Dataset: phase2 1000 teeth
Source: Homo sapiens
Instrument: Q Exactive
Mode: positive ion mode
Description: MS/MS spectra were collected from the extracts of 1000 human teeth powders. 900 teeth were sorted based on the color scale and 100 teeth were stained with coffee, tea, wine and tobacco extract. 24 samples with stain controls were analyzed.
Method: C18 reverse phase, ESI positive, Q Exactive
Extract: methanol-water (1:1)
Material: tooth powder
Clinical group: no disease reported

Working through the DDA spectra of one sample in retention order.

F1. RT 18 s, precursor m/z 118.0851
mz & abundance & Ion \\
76.075 & 11 & C3H10NO+ (C2H2O lost) \\
100.075 & 1 & C5H10NO+ (H2O lost) \\
101.059 & 1 & C5H9O2+ (NH3 lost) \\
118.085 & 100 & precursor \\
-> The ion is C5H12NO2+.

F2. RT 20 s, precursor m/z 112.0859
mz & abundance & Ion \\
83.060 & 7 & C4H7N2+ (CH3N lost) \\
84.044 & 2 &  \\
84.055 & 3 &  \\
84.080 & 3 &  \\
95.060 & 100 & C5H7N2+ (NH3 lost) \\
112.086 & 55 & precursor \\
-> The ion is C5H10N3+. Likely class: Organonitrogen compounds.

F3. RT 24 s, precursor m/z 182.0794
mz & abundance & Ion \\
91.053 & 9 & C7H7+ (C2H5NO3 lost) \\
95.048 & 3 & C6H7O+ (C3H5NO2 lost) \\
119.048 & 25 & C8H7O+ (CH5NO2 lost) \\
123.043 & 39 & C7H7O2+ (C2H5NO lost) \\
136.074 & 100 & C8H10NO+ (CH2O2 lost) \\
147.043 & 21 & C9H7O2+ (H2O + NH3 lost) \\
165.053 & 42 & C9H9O3+ (NH3 lost) \\
182.079 & 5 & precursor \\
-> Putatively Tyrosine (C9H11NO3, [M+H]+): NC(Cc1ccc(O)cc1)C(=O)O. Compound class: Organic acids and derivatives / Carboxylic acids and derivatives.

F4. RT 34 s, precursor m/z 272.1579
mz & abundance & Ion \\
116.070 & 100 & C5H10NO2+ (C7H12N2O2 lost) \\
127.086 & 13 & C6H11N2O+ (C6H11NO3 lost) \\
155.080 & 7 & C7H11N2O2+ (C5H11NO2 lost) \\
157.096 & 6 & C7H13N2O2+ (C5H9NO2 lost) \\
169.132 & 36 & C9H17N2O+ (C3H5NO3 lost) \\
173.091 & 88 & C7H13N2O3+ (C5H9NO lost) \\
197.127 & 13 & C10H17N2O2+ (C2H5NO2 lost) \\
227.137 & 5 & C11H19N2O3+ (CH3NO lost) \\
254.111 & 5 &  \\
272.159 & 10 & precursor \\
-> Ion C12H22N3O4+, likely [M+H]+ of C12H21N3O4; structure open.
Chance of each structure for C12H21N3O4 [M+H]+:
Val-Gly-Pro, CC(C)C(N)C(=O)NCC(=O)N1CCCC1C(=O)O: 0.26
other: 0.74

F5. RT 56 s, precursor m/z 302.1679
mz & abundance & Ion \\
86.059 & 100 & C4H8NO+ \\
86.096 & 13 & C5H12N+ \\
102.090 & 14 & C5H12NO+ \\
132.101 & 5 & C6H14NO2+ (C7H10N2O3 lost) \\
143.080 & 32 & C6H11N2O2+ (C7H13NO3 lost) \\
143.117 & 5 & C7H15N2O+ (C6H9NO4 lost) \\
171.075 & 39 & C7H11N2O3+ (C6H13NO2 lost) \\
185.163 & 5 & C10H21N2O+ (C3H3NO4 lost) \\
189.122 & 12 & C8H17N2O3+ (C5H7NO2 lost) \\
302.167 & 30 & precursor \\
-> Ion C13H24N3O5+, likely [M+H]+ of C13H23N3O5; structure open. Likely class: Carboxylic acids and derivatives.
Chance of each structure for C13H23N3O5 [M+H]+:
CC(C)CC(NC(=O)CNC(=O)C1CC(O)CN1)C(=O)O (in silico): 0.10
CCC(C)C(NC(=O)CNC(=O)C1CC(O)CN1)C(=O)O (in silico): 0.06
other: 0.84

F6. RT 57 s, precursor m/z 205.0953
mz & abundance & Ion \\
118.064 & 10 & C8H8N+ (C3H5NO2 lost) \\
132.080 & 4 & C9H10N+ (C2H3NO2 lost) \\
144.079 & 13 & C10H10N+ (CH3NO2 lost) \\
146.059 & 79 & C9H8NO+ (C2H5NO lost) \\
159.090 & 8 & C10H11N2+ (CH2O2 lost) \\
170.058 & 4 & C11H8NO+ (H2O + NH3 lost) \\
188.069 & 100 & C11H10NO2+ (NH3 lost) \\
-> Level 2: Tryptophan | C11H12N2O2 | [M+H]+ | NC(Cc1c[nH]c2ccccc12)C(=O)O Ambiguous: O=C(O)CNCc1c[nH]c2ccccc12 fits too. Belongs to Organoheterocyclic compounds / Indoles and derivatives.

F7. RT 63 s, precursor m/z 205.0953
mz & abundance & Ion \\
118.064 & 9 & C8H8N+ (C3H5NO2 lost) \\
132.080 & 4 & C9H10N+ (C2H3NO2 lost) \\
144.080 & 12 & C10H10N+ (CH3NO2 lost) \\
146.059 & 76 & C9H8NO+ (C2H5NO lost) \\
159.090 & 8 & C10H11N2+ (CH2O2 lost) \\
170.059 & 4 & C11H8NO+ (H2O + NH3 lost) \\
188.069 & 100 & C11H10NO2+ (NH3 lost) \\
-> C11H12N2O2, seen as [M+H]+. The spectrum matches Tryptophan, NC(Cc1c[nH]c2ccccc12)C(=O)O (MSI level 2). Ambiguous: O=C(O)CNCc1c[nH]c2ccccc12 fits too. (Organoheterocyclic compounds > Indoles and derivatives)

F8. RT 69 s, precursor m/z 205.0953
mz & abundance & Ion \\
118.064 & 10 & C8H8N+ (C3H5NO2 lost) \\
132.080 & 5 & C9H10N+ (C2H3NO2 lost) \\
144.080 & 12 & C10H10N+ (CH3NO2 lost) \\
146.059 & 78 & C9H8NO+ (C2H5NO lost) \\
159.090 & 8 & C10H11N2+ (CH2O2 lost) \\
170.059 & 4 & C11H8NO+ (H2O + NH3 lost) \\
188.069 & 100 & C11H10NO2+ (NH3 lost) \\
205.093 & 4 & precursor \\
-> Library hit: Tryptophan; C11H12N2O2; [M+H]+; NC(Cc1c[nH]c2ccccc12)C(=O)O. Ambiguous: O=C(O)CNCc1c[nH]c2ccccc12 fits too. Belongs to Organoheterocyclic compounds > Indoles and derivatives.

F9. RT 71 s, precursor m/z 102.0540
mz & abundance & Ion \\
79.017 & 22 &  \\
84.044 & 80 & C4H6NO+ (H2O lost) \\
84.080 & 3 &  \\
85.028 & 22 & C4H5O2+ (NH3 lost) \\
85.064 & 5 &  \\
88.022 & 11 &  \\
102.054 & 100 & precursor \\
-> Ion C4H8NO2+, likely [M+H]+ of C4H7NO2; structure open.
Chance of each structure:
.gamma.-Amino-.beta.-hydroxybutyric acid, NCC(O)CC(=O)O as [M+H-H2O]+: 0.19
4-aminobut-2-enoic acid, NCC=CC(=O)O as [M+H]+: 0.04
3-iminobutanoic acid, CC(=N)CC(=O)O as [M+H]+: 0.03
other: 0.74

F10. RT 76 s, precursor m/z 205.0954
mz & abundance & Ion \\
118.064 & 10 & C8H8N+ (C3H5NO2 lost) \\
132.079 & 5 & C9H10N+ (C2H3NO2 lost) \\
144.079 & 12 & C10H10N+ (CH3NO2 lost) \\
146.059 & 82 & C9H8NO+ (C2H5NO lost) \\
159.090 & 9 & C10H11N2+ (CH2O2 lost) \\
170.058 & 5 & C11H8NO+ (H2O + NH3 lost) \\
188.069 & 100 & C11H10NO2+ (NH3 lost) \\
205.094 & 6 & precursor \\
-> C11H12N2O2, seen as [M+H]+. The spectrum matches Tryptophan, NC(Cc1c[nH]c2ccccc12)C(=O)O (MSI level 2). The isomer O=C(O)CNCc1c[nH]c2ccccc12 fits about as well. Belongs to Organoheterocyclic compounds > Indoles and derivatives.

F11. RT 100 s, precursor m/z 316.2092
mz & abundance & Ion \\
81.069 & 6 & C6H9+ \\
84.080 & 4 & C5H10N+ \\
102.090 & 100 & C5H12NO+ \\
115.038 & 5 & C5H7O3+ \\
123.116 & 24 & C9H15+ (C7H15NO5 lost) \\
128.106 & 4 & C7H14NO+ (C9H16O4 lost) \\
184.168 & 2 &  \\
316.209 & 43 & precursor \\
-> Ion C16H30NO5+, likely [M+H]+ of C16H29NO5; structure open. Likely class: Fatty Acyls.
Chance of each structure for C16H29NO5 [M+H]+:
COC(=O)CCC(=O)OCCN1C(C)(C)CC(O)CC1(C)C: 0.11
CC1(C)CC(OC(=O)CCCC(=O)O)CC(C)(C)N1CCO (in silico): 0.03
COC(=O)CCC(=O)OC1CC(C)(C)N(CCO)C(C)(C)C1 (in silico): 0.03
other: 0.83

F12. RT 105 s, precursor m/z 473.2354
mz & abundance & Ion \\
98.059 & 23 & C5H8NO+ \\
116.070 & 31 & C5H10NO2+ \\
126.054 & 25 & C6H8NO2+ \\
136.074 & 67 & C8H10NO+ \\
233.126 & 62 & C13H17N2O2+ \\
261.121 & 37 & C14H17N2O3+ \\
279.131 & 24 & C14H19N2O4+ (C10H14N2O2 lost) \\
358.173 & 21 & C19H24N3O4+ (C5H9NO2 lost) \\
376.183 & 21 & C19H26N3O5+ (C5H7NO lost) \\
473.235 & 100 & precursor \\
-> Ion C24H33N4O6+, likely [M+H]+ of C24H32N4O6; structure open. Likely class: Polypeptides.
Chance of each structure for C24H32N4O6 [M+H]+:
O=C(O)C1CCCN1C(=O)C(Cc1ccc(O)cc1)NC(=O)C1CCCN1C(=O)C1CCCN1 (in silico): 0.23
other: 0.77

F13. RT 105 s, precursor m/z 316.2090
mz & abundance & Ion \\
81.069 & 6 & C6H9+ \\
84.080 & 4 & C5H10N+ \\
102.090 & 100 & C5H12NO+ \\
115.038 & 4 & C5H7O3+ \\
123.116 & 24 & C9H15+ (C7H15NO5 lost) \\
128.106 & 4 & C7H14NO+ (C9H16O4 lost) \\
316.209 & 56 & precursor \\
-> Ion C16H30NO5+, likely [M+H]+ of C16H29NO5; structure open. Likely class: Fatty Acyls.
Chance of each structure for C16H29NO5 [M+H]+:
COC(=O)CCC(=O)OCCN1C(C)(C)CC(O)CC1(C)C: 0.11
CC1(C)CC(OC(=O)CCCC(=O)O)CC(C)(C)N1CCO (in silico): 0.03
COC(=O)CCC(=O)OC1CC(C)(C)N(CCO)C(C)(C)C1 (in silico): 0.03
other: 0.83

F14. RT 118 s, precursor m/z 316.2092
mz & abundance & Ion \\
81.069 & 7 & C6H9+ \\
84.080 & 6 & C5H10N+ \\
86.096 & 7 & C5H12N+ \\
102.091 & 100 & C5H12NO+ \\
115.038 & 4 & C5H7O3+ \\
123.116 & 26 & C9H15+ (C7H15NO5 lost) \\
128.106 & 5 & C7H14NO+ (C9H16O4 lost) \\
140.142 & 35 & C9H18N+ (C7H12O5 lost) \\
159.064 & 5 & C7H11O4+ (C9H19NO lost) \\
316.209 & 99 & precursor \\
-> Ion C16H30NO5+, likely [M+H]+ of C16H29NO5; structure open. Likely class: Fatty Acyls.
Chance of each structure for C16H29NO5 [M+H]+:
COC(=O)CCC(=O)OCCN1C(C)(C)CC(O)CC1(C)C: 0.50
C=C(CC(=O)OC)OOCCN1C(C)(C)CC(O)CC1(C)C: 0.06
other: 0.44

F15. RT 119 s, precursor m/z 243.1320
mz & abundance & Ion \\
84.044 & 55 & C4H6NO+ (C7H13NO3 lost) \\
86.096 & 100 & C5H12N+ (C6H7NO4 lost) \\
102.091 & 23 & C5H12NO+ (C6H7NO3 lost) \\
123.116 & 8 & C9H15+ (C2H4N2O4 lost) \\
129.065 & 6 & C5H9N2O2+ (C6H10O2 lost) \\
129.101 & 4 & C6H13N2O+ (C5H6O3 lost) \\
132.101 & 57 & C6H14NO2+ (C5H5NO2 lost) \\
141.064 & 6 & C6H9N2O2+ (C5H10O2 lost) \\
197.127 & 52 & C10H17N2O2+ (CH2O2 lost) \\
243.129 & 9 & precursor \\
-> The ion is C11H19N2O4+. Likely class: Carboxylic acids and derivatives.
Chance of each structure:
Pyroglutamylleucine, CC(C)CC(NC(=O)C1CCC(=O)N1)C(=O)O as [M+H]+: 0.22
CC(C)CC1NC(=O)C(CCC(=O)O)NC1=O as [M+H]+: 0.11
Glu-Leu, CC(C)CC(NC(=O)C(N)CCC(=O)O)C(=O)O as [M+H-H2O]+: 0.06
PyroglutamylIsoleucine, CCC(C)C(NC(=O)C1CCC(=O)N1)C(=O)O as [M+H]+: 0.04
other: 0.57

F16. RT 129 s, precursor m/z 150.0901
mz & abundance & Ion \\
91.054 & 19 & C7H7+ (C2H5NO lost) \\
105.069 & 100 & C8H9+ (CH3NO lost) \\
133.064 & 6 & C9H9O+ (NH3 lost) \\
150.090 & 10 & precursor \\
-> The ion is C9H12NO+. Likely class: Benzene and substituted derivatives.

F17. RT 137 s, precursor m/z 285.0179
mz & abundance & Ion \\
92.049 & 6 & C6H6N+ (*c1ccc(N)cc1) \\
108.043 & 35 & C6H6NO+ (C4H4ClN3OS lost) \\
110.059 & 2 & C6H8NO+ (C4H2ClN3OS lost) \\
130.016 & 4 & C4H5ClN3+ (*Nc1ccc(Cl)nn1) \\
156.010 & 100 & C6H6NO2S+ (*S(=O)(=O)c1ccc(N)cc1) \\
285.018 & 18 & precursor \\
-> Putatively Sulfachloropyridazine (C10H9ClN4O2S, [M+H]+): Nc1ccc(S(=O)(=O)Nc2ccc(Cl)nn2)cc1. Compound class: Benzenoids > Benzene and substituted derivatives.

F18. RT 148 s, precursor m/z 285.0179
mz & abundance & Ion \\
92.049 & 3 &  \\
108.043 & 36 & C6H6NO+ (C4H4ClN3OS lost) \\
110.059 & 2 &  \\
130.015 & 3 &  \\
156.010 & 100 & C6H6NO2S+ (*S(=O)(=O)c1ccc(N)cc1) \\
285.018 & 16 & precursor \\
-> C10H9ClN4O2S, seen as [M+H]+; assigned to Sulfachloropyridazine, Nc1ccc(S(=O)(=O)Nc2ccc(Cl)nn2)cc1. Likely class: Benzene and substituted derivatives.
Chance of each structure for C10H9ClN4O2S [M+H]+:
Sulfachloropyridazine, Nc1ccc(S(=O)(=O)Nc2ccc(Cl)nn2)cc1: 0.91
Sulfaclozine, Nc1ccc(S(=O)(=O)Nc2cncc(Cl)n2)cc1: 0.04
other: 0.05

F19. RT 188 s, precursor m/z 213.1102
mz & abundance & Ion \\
109.100 & 24 & C8H13+ (C3H4O4 lost) \\
111.079 & 25 & C7H11O+ (C4H6O3 lost) \\
121.100 & 49 & C9H13+ (C2H4O4 lost) \\
137.095 & 72 & C9H13O+ (C2H4O3 lost) \\
149.131 & 35 &  \\
153.090 & 78 & C9H13O2+ (C2H4O2 lost) \\
177.126 & 34 &  \\
181.084 & 100 & C10H13O3+ (CH4O lost) \\
195.136 & 49 &  \\
213.112 & 43 & precursor \\
-> The ion is C11H17O4+.

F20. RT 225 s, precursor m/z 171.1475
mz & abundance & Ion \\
83.085 & 12 & C6H11+ (C3H8N2O lost) \\
84.044 & 5 & C4H6NO+ (C5H13N lost) \\
86.059 & 6 & C4H8NO+ (C5H11N lost) \\
88.952 & 27 &  \\
89.070 & 68 & C3H9N2O+ (C6H10 lost) \\
100.111 & 6 & C6H14N+ (C3H5NO lost) \\
106.962 & 8 &  \\
124.972 & 8 &  \\
126.054 & 11 &  \\
171.148 & 100 & precursor \\
-> Ion C9H19N2O+, likely [M+H]+ of C9H18N2O; structure open.
Chance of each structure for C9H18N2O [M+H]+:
2-amino-N-cyclohexylpropanamide, CC(N)C(=O)NC1CCCCC1: 0.14
1-Cyclohexyl-3-ethylurea, CCNC(=O)NC1CCCCC1: 0.06
other: 0.80

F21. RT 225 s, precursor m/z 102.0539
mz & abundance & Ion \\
79.017 & 49 &  \\
84.044 & 67 & C4H6NO+ (H2O lost) \\
85.028 & 23 & C4H5O2+ (NH3 lost) \\
88.022 & 33 &  \\
97.028 & 2 &  \\
102.054 & 100 & precursor \\
-> Ion C4H8NO2+, likely [M+H]+ of C4H7NO2; structure open.
Chance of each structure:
.gamma.-Amino-.beta.-hydroxybutyric acid, NCC(O)CC(=O)O as [M+H-H2O]+: 0.19
4-aminobut-2-enoic acid, NCC=CC(=O)O as [M+H]+: 0.04
3-iminobutanoic acid, CC(=N)CC(=O)O as [M+H]+: 0.03
other: 0.74

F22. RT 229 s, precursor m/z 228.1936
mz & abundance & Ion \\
81.069 & 40 & C6H9+ (C7H17NO2 lost) \\
83.085 & 34 & C6H11+ (C7H15NO2 lost) \\
93.069 & 12 & C7H9+ (C6H17NO2 lost) \\
95.085 & 100 & C7H11+ (C6H15NO2 lost) \\
97.100 & 27 & C7H13+ (C6H13NO2 lost) \\
109.100 & 62 & C8H13+ (C5H13NO2 lost) \\
119.085 & 18 & C9H11+ (C4H15NO2 lost) \\
133.100 & 22 & C10H13+ (C3H13NO2 lost) \\
175.147 & 70 & C13H19+ (2 H2O + NH3 lost) \\
193.157 & 27 & C13H21O+ (H2O + NH3 lost) \\
-> The ion is C13H26NO2+. Likely class: Fatty Acyls.

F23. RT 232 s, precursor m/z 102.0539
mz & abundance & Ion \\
79.017 & 68 &  \\
84.044 & 81 & C4H6NO+ (H2O lost) \\
84.080 & 2 &  \\
85.028 & 26 & C4H5O2+ (NH3 lost) \\
88.022 & 30 &  \\
102.054 & 100 & precursor \\
-> Ion C4H8NO2+, likely [M+H]+ of C4H7NO2; structure open.
Chance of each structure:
.gamma.-Amino-.beta.-hydroxybutyric acid, NCC(O)CC(=O)O as [M+H-H2O]+: 0.19
4-aminobut-2-enoic acid, NCC=CC(=O)O as [M+H]+: 0.04
3-iminobutanoic acid, CC(=N)CC(=O)O as [M+H]+: 0.03
other: 0.74

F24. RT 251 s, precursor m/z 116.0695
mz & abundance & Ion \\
88.075 & 100 & C4H10NO+ (CO lost) \\
98.059 & 9 & C5H8NO+ (H2O lost) \\
98.096 & 5 &  \\
116.070 & 67 & precursor \\
-> The ion is C5H10NO2+.

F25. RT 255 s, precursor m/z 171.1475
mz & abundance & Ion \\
83.085 & 12 & C6H11+ (C3H8N2O lost) \\
86.059 & 3 &  \\
88.952 & 36 &  \\
89.070 & 70 & C3H9N2O+ (C6H10 lost) \\
100.111 & 6 & C6H14N+ (C3H5NO lost) \\
106.962 & 10 &  \\
124.973 & 6 &  \\
126.054 & 10 &  \\
147.968 & 7 &  \\
171.148 & 100 & precursor \\
-> Ion C9H19N2O+, likely [M+H]+ of C9H18N2O; structure open.
Chance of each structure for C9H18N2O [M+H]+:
2-amino-N-cyclohexylpropanamide, CC(N)C(=O)NC1CCCCC1: 0.14
1-Cyclohexyl-3-ethylurea, CCNC(=O)NC1CCCCC1: 0.06
other: 0.80

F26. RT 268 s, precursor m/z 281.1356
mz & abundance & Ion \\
81.033 & 5 & C5H5O+ \\
83.049 & 11 & C5H7O+ (C10H14O4 lost) \\
85.028 & 11 & C4H5O2+ (C11H16O3 lost) \\
91.038 & 7 & C3H7O3+ (C12H14O2 lost) \\
107.085 & 55 & C8H11+ (C7H10O5 lost) \\
111.043 & 10 & C6H7O2+ (C9H14O3 lost) \\
119.085 & 8 & C9H11+ (C6H10O5 lost) \\
129.053 & 9 & C6H9O3+ (C9H12O2 lost) \\
135.079 & 100 & C9H11O+ (C6H10O4 lost) \\
147.064 & 7 & C6H11O4+ (C9H10O lost) \\
-> The ion is C15H21O5+.
Chance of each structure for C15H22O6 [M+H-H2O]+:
Cc1ccc(C2OC(CO)C(O)C(C(O)CO)O2)cc1C: 0.09
Cc1ccc(C2OCC(O)C(C(O)C(O)CO)O2)c(C)c1: 0.05
other: 0.86

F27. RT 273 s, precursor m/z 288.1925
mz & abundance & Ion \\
106.064 & 8 & C7H8N+ (C11H18O2 lost) \\
125.095 & 31 & C8H13O+ (C10H13NO lost) \\
146.095 & 25 & C10H12N+ (C8H14O2 lost) \\
162.126 & 17 & C11H16N+ (C7H10O2 lost) \\
164.106 & 9 & C10H14NO+ (C8H12O lost) \\
172.111 & 12 & C12H14N+ (C6H12O2 lost) \\
200.142 & 100 & C14H18N+ (C4H8O2 lost) \\
218.152 & 59 & C14H20NO+ (C4H6O lost) \\
232.168 & 21 & C15H22NO+ (C3H4O lost) \\
288.194 & 23 & precursor \\
-> The ion is C18H26NO2+.

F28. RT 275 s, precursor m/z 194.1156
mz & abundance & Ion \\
107.048 & 2 & C7H7O+ (C4H9NO lost) \\
111.968 & 1 &  \\
135.043 & 41 & C8H7O2+ (C3H9N lost) \\
151.061 & 3 &  \\
166.085 & 13 & C9H12NO2+ (C2H4 lost) \\
179.093 & 6 & C10H13NO2+• \\
194.116 & 100 & precursor \\
-> The ion is C11H16NO2+.
Chance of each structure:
Ethyl 4-(dimethylamino)benzoate, CCOC(=O)c1ccc(N(C)C)cc1 as [M+H]+: 0.24
2-ethoxy-4-[1-hydroxy-2-(methylamino)ethyl]phenol, CCOc1cc(C(O)CNC)ccc1O as [M+H-H2O]+: 0.07
other: 0.69

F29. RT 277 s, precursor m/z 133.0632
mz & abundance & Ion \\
79.054 & 19 & C6H7+ (C3H2O lost) \\
87.099 & 4 &  \\
88.021 & 7 &  \\
89.001 & 3 &  \\
98.006 & 1 &  \\
103.053 & 7 & C8H7+ (CH2O lost) \\
105.069 & 54 & C8H9+ (CO lost) \\
123.079 & 22 &  \\
133.064 & 100 & precursor \\
-> The ion is C9H9O+. Likely class: Benzene and substituted derivatives.

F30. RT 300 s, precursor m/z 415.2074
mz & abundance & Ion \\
119.085 & 100 & C9H11+ \\
133.064 & 93 & C9H9O+ \\
222.089 & 20 &  \\
223.093 & 18 &  \\
264.135 & 10 &  \\
265.139 & 19 &  \\
331.149 & 15 &  \\
357.142 & 14 &  \\
372.190 & 16 & C22H28O5+• \\
373.196 & 56 &  \\
-> The ion is C24H31O6+.
